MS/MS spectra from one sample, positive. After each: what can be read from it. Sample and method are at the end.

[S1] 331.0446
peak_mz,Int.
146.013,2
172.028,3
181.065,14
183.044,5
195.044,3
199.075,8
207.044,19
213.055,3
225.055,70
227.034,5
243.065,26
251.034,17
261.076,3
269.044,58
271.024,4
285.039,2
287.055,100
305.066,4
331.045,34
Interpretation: Formula only (level 4): ion C16H11O8+; adduct uncertain. Elutes at 2.2 min.
Annotated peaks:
- 331.045 = C16H11O8+ precursor
- 287.055 = C15H11O6+ (loss of CO2)
- 269.044 = C15H9O5+ (loss of CH2O3)
- 243.065 = C14H11O4+ (loss of C2O4)
- 227.034 = C13H7O4+
- 225.055 = C14H9O3+
- 199.075 = C13H11O2+
- 183.044 = C12H7O2+
- 181.065 = C13H9O+

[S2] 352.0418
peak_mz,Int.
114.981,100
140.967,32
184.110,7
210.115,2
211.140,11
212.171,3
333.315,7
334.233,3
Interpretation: No annotation. Elutes at 2.4 min.

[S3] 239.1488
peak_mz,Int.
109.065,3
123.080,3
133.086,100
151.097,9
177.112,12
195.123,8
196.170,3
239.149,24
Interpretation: C10H22O6, seen as [M+H]+; assigned to pentaethylene glycol, OCCOCCOCCOCCOCCO. Class: Organooxygen compounds. Confidence 0.93. Elutes at 2.5 min.
Chance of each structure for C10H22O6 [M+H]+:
- pentaethylene glycol, OCCOCCOCCOCCOCCO, p=93%
- none of these, p=7%
Annotated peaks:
- 239.149 = C10H23O6+ precursor
- 195.123 = C8H19O5+ (loss of C2H4O)
- 177.112 = C8H17O4+ (piece *CCOCCOCCOCCO)
- 151.097 = C6H15O4+ (piece *OCCOCCOCCO)
- 133.086 = C6H13O3+ (piece *CCOCCOCCO)

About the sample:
Source: Homo sapiens
Acquired on: LTQ Velos ETD
Study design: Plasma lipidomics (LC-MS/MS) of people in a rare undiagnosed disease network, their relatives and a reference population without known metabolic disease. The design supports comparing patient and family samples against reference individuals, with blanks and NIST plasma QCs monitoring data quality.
Method: LC-MS/MS lipidomics positive mode
Clinical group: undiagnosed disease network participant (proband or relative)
Material: blood plasma
Project: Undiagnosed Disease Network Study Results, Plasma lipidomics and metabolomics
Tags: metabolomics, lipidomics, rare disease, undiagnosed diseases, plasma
